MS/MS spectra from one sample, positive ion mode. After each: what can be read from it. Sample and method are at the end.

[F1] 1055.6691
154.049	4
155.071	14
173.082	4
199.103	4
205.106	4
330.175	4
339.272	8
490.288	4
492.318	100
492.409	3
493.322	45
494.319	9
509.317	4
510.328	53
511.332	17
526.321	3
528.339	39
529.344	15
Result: Composition C62H91N2O12+; not identified further. (p = 0.92). RT = 533 s.
Peaks:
  510.328: C24H48NO10+
  492.318: C24H46NO9+
  339.272: C24H35O+
  205.106: C9H17O5+
  155.071: C8H11O3+

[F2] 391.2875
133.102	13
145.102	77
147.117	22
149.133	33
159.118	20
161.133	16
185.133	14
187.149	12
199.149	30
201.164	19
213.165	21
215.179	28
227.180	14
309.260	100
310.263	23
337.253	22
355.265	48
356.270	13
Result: 12-Ketolithocholic acid, C24H38O4, [M+H]+, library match (level 2). SMILES CC(CCC(=O)O)C1CCC2C3CCC4CC(O)CCC4(C)C3CC(=O)C12C. RT = 473 s.
Peaks:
  355.265: C24H35O2+ loss of 2 H2O
  337.253: C24H33O+ loss of 3 H2O
  309.260: C23H33+ loss of CH6O4
  227.180: C17H23+
  215.179: C16H23+
  213.165: C16H21+
  201.164: C15H21+
  199.149: C15H19+
  187.149: C14H19+
  185.133: C14H17+
  161.133: C12H17+
  159.118: C12H15+
  149.133: C11H17+
  147.117: C11H15+
  145.102: C11H13+
  133.102: C10H13+

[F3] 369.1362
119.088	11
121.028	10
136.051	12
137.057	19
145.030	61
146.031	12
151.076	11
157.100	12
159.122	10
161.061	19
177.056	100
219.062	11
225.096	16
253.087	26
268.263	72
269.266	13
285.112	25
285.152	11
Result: curcumin, COc1cc(C=CC(=O)CC(=O)C=Cc2ccc(O)c(OC)c2)ccc1O or a close isomer (C21H20O6, [M+H]+). (p = 0.94). RT = 488 s.
Possible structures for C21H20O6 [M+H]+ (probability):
  curcumin, COc1cc(C=CC(=O)CC(=O)C=Cc2ccc(O)c(OC)c2)ccc1O (0.46)
  COc1ccc(C=CC(=O)CC(=O)C=Cc2cccc(O)c2OC)cc1O (0.22)
  COc1ccc(C=CC(=O)CC(=O)C=Cc2ccc(O)c(OC)c2)cc1O (0.06)
  none of these (0.26)
Peaks:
  285.112: C17H17O4+ loss of C4H4O2
  253.087: C16H13O3+
  177.056: C10H9O3+
  161.061: C10H9O2+
  157.100: C12H13+
  151.076: C9H11O2+
  145.030: C9H5O2+
  121.028: C7H5O2+
  119.088: C9H11+

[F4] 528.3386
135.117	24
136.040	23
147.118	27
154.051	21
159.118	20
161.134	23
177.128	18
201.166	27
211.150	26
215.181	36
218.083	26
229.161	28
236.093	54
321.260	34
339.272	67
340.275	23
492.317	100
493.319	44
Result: Likely formula C31H45NO6 ([M+H]+, ion C31H46NO6+). (p = 0.97). RT = 494 s.
Possible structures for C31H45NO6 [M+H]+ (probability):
  CC(CCC(=O)Nc1ccc(O)c(C(=O)O)c1)C1CCC2C3CCC4CC(O)CCC4(C)C3CC(O)C12C (in silico) (0.18)
  CC(CCC(=O)Nc1ccc(O)c(C(=O)O)c1)C1CCC2C3C(O)CC4CC(O)CCC4(C)C3CCC12C (0.06)
  none of these (0.76)
Peaks:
  492.317: C31H42NO4+ loss of 2 H2O
  339.272: C24H35O+
  321.260: C24H33+
  236.093: C12H14NO4+
  229.161: C16H21O+
  218.083: C12H12NO3+
  215.181: C16H23+
  211.150: C16H19+
  201.166: C15H21+
  177.128: C12H17O+
  161.134: C12H17+
  159.118: C12H15+
  154.051: C7H8NO3+
  147.118: C11H15+
  136.040: C7H6NO2+
  135.117: C10H15+

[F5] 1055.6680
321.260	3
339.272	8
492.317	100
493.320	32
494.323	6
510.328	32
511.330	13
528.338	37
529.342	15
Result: Composition C62H91N2O12+; not identified further. (p = 0.92). RT = 527 s.
Peaks:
  339.272: C24H35O+

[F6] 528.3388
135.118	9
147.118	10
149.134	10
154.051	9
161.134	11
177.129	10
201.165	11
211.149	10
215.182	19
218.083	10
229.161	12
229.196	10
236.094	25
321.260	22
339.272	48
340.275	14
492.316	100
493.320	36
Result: Composition C31H46NO6+; not identified further. (p = 0.98). RT = 526 s.
Peaks:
  492.316: C31H42NO4+ loss of 2 H2O
  339.272: C24H35O+
  236.094: C12H14NO4+
  229.196: C17H25+
  229.161: C16H21O+
  218.083: C12H12NO3+
  215.182: C16H23+
  211.149: C16H19+
  201.165: C15H21+
  177.129: C12H17O+
  161.134: C12H17+
  154.051: C7H8NO3+
  149.134: C11H17+
  147.118: C11H15+
  135.118: C10H15+

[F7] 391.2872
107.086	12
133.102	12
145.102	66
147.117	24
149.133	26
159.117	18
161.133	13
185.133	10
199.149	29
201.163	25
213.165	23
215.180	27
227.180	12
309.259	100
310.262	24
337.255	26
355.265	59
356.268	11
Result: Level 2: 12-Ketolithocholic acid | C24H38O4 | [M+H]+ | C1CC(O)CC2CCC3C(CC(=O)C4(C)C(C(C)CCC(=O)O)CCC34)C12C. RT = 472 s.
Peaks:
  355.265: C24H35O2+ loss of 2 H2O
  337.255: C24H33O+ loss of 3 H2O
  309.259: C23H33+ loss of CH6O4
  227.180: C17H23+
  215.180: C16H23+
  213.165: C16H21+
  201.163: C15H21+
  199.149: C15H19+
  185.133: C14H17+
  161.133: C12H17+
  159.117: C12H15+
  149.133: C11H17+
  147.117: C11H15+
  145.102: C11H13+
  133.102: C10H13+
  107.086: C8H11+

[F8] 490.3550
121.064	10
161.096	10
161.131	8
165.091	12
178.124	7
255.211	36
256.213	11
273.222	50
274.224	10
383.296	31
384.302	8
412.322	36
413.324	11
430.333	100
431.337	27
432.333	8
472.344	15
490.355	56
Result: Likely formula C29H47NO5 ([M+H]+, ion C29H48NO5+). (p = 0.94). RT = 405 s.
Possible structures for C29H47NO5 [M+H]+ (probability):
  CC(=O)OC1CC(CO)CNC12OC1CC3C4CCC5CC(O)CCC5(C)C4CCC3(C)C1C2C (in silico) (0.15)
  CC(=O)OC1CCC2(C)C(CCC3C2CCC2(C)C3CC3OC4(NCC(CO)CC4O)C(C)C32)C1 (in silico) (0.03)
  none of these (0.82)
Peaks:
  490.355: precursor
  472.344: C29H46NO4+ loss of H2O
  430.333: C27H44NO3+ loss of C2H4O2
  412.322: C27H42NO2+ loss of C2H6O3
  383.296: C26H39O2+
  273.222: C19H29O+
  255.211: C19H27+
  178.124: C11H16NO+
  165.091: C10H13O2+
  161.131: C12H17+
  161.096: C11H13O+
  121.064: C8H9O+

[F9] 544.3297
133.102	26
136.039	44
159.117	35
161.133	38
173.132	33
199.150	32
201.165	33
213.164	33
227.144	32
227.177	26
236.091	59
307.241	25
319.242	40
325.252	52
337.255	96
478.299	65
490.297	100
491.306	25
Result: Likely formula C31H45NO7 ([M+H]+, ion C31H46NO7+). (p = 0.90). RT = 386 s.
Possible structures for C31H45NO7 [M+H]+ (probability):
  CC(CCC(=O)Nc1ccc(O)c(C(=O)O)c1)C1CCC2C3C(O)CC4CC(O)CCC4(C)C3CC(O)C12C (in silico) (0.19)
  none of these (0.81)
Peaks:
  491.306: C28H43O7+ loss of C3H3N
  490.297: C31H40NO4+ loss of 3 H2O
  478.299: C30H40NO4+ loss of CH6O3
  337.255: C24H33O+
  325.252: C23H33O+
  319.242: C24H31+
  307.241: C23H31+
  236.091: C12H14NO4+
  227.144: C16H19O+
  213.164: C16H21+
  201.165: C15H21+
  199.150: C15H19+
  173.132: C13H17+
  161.133: C12H17+
  159.117: C12H15+
  136.039: C7H6NO2+
  133.102: C10H13+

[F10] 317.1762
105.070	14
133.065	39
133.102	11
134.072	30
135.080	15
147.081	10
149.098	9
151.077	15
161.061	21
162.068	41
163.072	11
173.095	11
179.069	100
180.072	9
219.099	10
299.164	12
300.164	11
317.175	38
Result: Composition C19H25O4+; not identified further. (p = 0.99). RT = 464 s.
Peaks:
  317.175: precursor
  299.164: C19H23O3+ loss of H2O
  179.069: C10H11O3+
  173.095: C12H13O+
  161.061: C10H9O2+
  151.077: C9H11O2+
  149.098: C10H13O+
  147.081: C10H11O+
  135.080: C9H11O+
  133.102: C10H13+
  133.065: C9H9O+
  105.070: C8H9+

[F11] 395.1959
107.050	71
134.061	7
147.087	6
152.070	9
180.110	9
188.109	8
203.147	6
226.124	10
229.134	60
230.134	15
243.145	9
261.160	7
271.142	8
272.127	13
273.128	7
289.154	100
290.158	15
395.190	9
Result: Likely formula C23H26N2O4 ([M+H]+, ion C23H27N2O4+). (p = 0.93). RT = 409 s.
Peaks:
  289.154: C16H21N2O3+
  273.128: C20H17O+
  272.127: C16H18NO3+
  271.142: C16H19N2O2+
  261.160: C15H21N2O2+
  229.134: C14H17N2O+
  226.124: C15H16NO+
  188.109: C12H14NO+
  152.070: C8H10NO2+
  134.061: C8H8NO+
  107.050: C7H7O+

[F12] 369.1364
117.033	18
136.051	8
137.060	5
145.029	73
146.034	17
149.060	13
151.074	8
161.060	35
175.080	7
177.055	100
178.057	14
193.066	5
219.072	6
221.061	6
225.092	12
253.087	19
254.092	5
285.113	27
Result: Level 2: curcumin | C21H20O6 | [M+H]+ | Oc1ccc(C=CC(=O)CC(=O)C=Cc2ccc(O)c(OC)c2)cc1OC The spectrum does not separate it from COc1cc(C=CC(=O)C=C(O)C=Cc2ccc(O)c(OC)c2)ccc1O. RT = 477 s.
Peaks:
  285.113: C17H17O4+ loss of C4H4O2
  253.087: C16H13O3+
  225.092: C15H13O2+
  221.061: C15H9O2+
  193.066: C14H9O+
  177.055: C10H9O3+
  161.060: C10H9O2+
  149.060: C9H9O2+
  145.029: C9H5O2+
  137.060: C8H9O2+
  117.033: C8H5O+

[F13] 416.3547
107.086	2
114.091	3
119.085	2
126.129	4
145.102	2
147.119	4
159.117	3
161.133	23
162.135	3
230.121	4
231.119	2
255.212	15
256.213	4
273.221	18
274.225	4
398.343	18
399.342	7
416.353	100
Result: C27H45NO2, [M+H]+: Tomatidine or an isomer (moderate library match). CC1CCC2(NC1)OC1CC3C4CCC5CC(O)CCC5(C)C4CCC3(C)C1C2C. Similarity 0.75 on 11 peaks. RT = 405 s.
Peaks:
  416.353: precursor
  398.343: C27H44NO+ loss of H2O
  273.221: C19H29O+
  255.212: C19H27+
  161.133: C12H17+
  159.117: C12H15+
  147.119: C11H15+
  145.102: C11H13+
  126.129: C8H16N+
  114.091: C6H12NO+
  107.086: C8H11+

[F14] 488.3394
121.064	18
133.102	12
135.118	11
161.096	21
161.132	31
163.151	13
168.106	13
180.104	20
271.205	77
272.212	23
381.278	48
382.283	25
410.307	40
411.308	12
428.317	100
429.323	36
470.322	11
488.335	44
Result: Likely formula C29H45NO5 ([M+H]+, ion C29H46NO5+). (p = 0.92). RT = 390 s.
Peaks:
  488.335: precursor
  470.322: C29H44NO4+ loss of H2O
  428.317: C27H42NO3+ loss of C2H4O2
  410.307: C27H40NO2+ loss of C2H6O3
  381.278: C26H37O2+
  271.205: C19H27O+
  180.104: C10H14NO2+
  161.132: C12H17+
  161.096: C11H13O+
  135.118: C10H15+
  133.102: C10H13+
  121.064: C8H9O+

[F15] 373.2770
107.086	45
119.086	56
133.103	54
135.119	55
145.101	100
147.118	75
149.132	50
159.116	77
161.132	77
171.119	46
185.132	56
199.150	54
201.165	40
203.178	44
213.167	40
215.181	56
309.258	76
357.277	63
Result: Best ion formula, uncertain: C24H37O3+. Class: Steroids and steroid derivatives. (p = 0.86). RT = 472 s.
Peaks:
  309.258: C23H33+ loss of CH2O2 + H2O
  215.181: C16H23+
  203.178: C15H23+
  201.165: C15H21+
  199.150: C15H19+
  185.132: C14H17+
  171.119: C13H15+
  161.132: C12H17+
  159.116: C12H15+
  149.132: C11H17+
  147.118: C11H15+
  145.101: C11H13+
  133.103: C10H13+
  119.086: C9H11+
  107.086: C8H11+

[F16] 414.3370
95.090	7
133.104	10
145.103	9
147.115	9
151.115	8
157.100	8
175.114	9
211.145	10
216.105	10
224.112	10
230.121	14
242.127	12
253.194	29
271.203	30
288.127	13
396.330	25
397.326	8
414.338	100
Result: Composition C27H44NO2+; not identified further. May be an in-source fragment. (p = 0.99). RT = 402 s.
Peaks:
  414.338: precursor
  396.330: C27H42NO+ loss of H2O
  271.203: C19H27O+
  253.194: C19H25+
  230.121: C14H16NO2+
  216.105: C13H14NO2+
  175.114: C12H15O+
  157.100: C12H13+
  147.115: C11H15+
  145.103: C11H13+

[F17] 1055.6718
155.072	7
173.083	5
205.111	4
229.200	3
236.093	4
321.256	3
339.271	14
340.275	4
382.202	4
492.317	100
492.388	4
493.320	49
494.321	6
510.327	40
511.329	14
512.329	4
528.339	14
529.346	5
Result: Composition C56H99N2O12S2+; not identified further. (p = 1.00). RT = 495 s.
Peaks:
  155.072: C8H11O3+

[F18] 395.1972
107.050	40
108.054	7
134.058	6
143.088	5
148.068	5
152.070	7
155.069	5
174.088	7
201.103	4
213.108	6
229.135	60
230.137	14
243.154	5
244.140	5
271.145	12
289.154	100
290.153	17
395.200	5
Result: Likely formula C23H26N2O4 ([M+H]+, ion C23H27N2O4+). (p = 0.94). RT = 408 s.
Peaks:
  395.200: precursor
  290.153: C20H20NO+
  289.154: C16H21N2O3+
  229.135: C14H17N2O+
  201.103: C12H13N2O+
  155.069: C8H11O3+
  152.070: C8H10NO2+
  107.050: C7H7O+

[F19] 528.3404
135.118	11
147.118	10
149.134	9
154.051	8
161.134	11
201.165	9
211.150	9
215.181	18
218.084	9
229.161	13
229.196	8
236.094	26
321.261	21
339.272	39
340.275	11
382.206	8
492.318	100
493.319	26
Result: Best ion formula, uncertain: C28H50NO6S+. This ion alone may not settle the call. (p = 0.69). RT = 528 s.
Peaks:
  492.318: C28H46NO4S+ loss of 2 H2O
  382.206: C20H32NO4S+
  339.272: C21H39OS+
  161.134: C12H17+
  154.051: C7H8NO3+
  149.134: C11H17+
  147.118: C11H15+
  135.118: C10H15+

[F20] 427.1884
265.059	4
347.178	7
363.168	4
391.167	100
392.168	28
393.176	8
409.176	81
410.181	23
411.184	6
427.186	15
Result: Likely formula C23H26N2O6 ([M+H]+, ion C23H27N2O6+). Class: Diazanaphthalenes. (p = 0.93). RT = 377 s.
Peaks:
  427.186: precursor
  409.176: C23H25N2O5+ loss of H2O
  391.167: C23H23N2O4+ loss of 2 H2O
  347.178: C22H23N2O2+ loss of CH4O4

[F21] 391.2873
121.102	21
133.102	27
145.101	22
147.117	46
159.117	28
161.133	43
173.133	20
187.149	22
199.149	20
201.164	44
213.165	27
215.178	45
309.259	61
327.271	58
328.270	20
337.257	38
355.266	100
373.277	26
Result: 12-Ketolithocholic acid, C24H38O4, [M+H]+, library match (level 2). SMILES CC(CCC(=O)O)C1CCC2C3CCC4CC(O)CCC4(C)C3CC(=O)C12C. RT = 453 s.
Peaks:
  373.277: C24H37O3+ loss of H2O
  355.266: C24H35O2+ loss of 2 H2O
  327.271: C23H35O+ loss of CH2O2 + H2O
  309.259: C23H33+ loss of CH6O4
  215.178: C16H23+
  213.165: C16H21+
  201.164: C15H21+
  199.149: C15H19+
  187.149: C14H19+
  173.133: C13H17+
  161.133: C12H17+
  159.117: C12H15+
  147.117: C11H15+
  145.101: C11H13+
  133.102: C10H13+
  121.102: C9H13+

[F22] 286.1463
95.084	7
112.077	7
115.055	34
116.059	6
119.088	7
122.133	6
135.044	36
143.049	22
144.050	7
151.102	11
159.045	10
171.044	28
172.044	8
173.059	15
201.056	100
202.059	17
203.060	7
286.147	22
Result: Formula C17H19NO3, ion [M+H]+. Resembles Piperine (O=C(C=CC=Cc1ccc2c(c1)OCO2)N1CCCCC1) but not peak for peak; possibly an isomer. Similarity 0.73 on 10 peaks. RT = 458 s.
Peaks:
  286.147: precursor
  201.056: C12H9O3+ loss of C5H11N
  173.059: C11H9O2+
  171.044: C11H7O2+
  159.045: C10H7O2+
  143.049: C10H7O+
  135.044: C8H7O2+
  115.055: C9H7+
  112.077: C6H10NO+

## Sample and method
Source: Homo sapiens
Instrument: maXis
Study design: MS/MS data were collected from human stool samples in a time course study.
Method: maXis instrument, MS/MS
Material: stool
Project: Human Stool Study from Human Stool
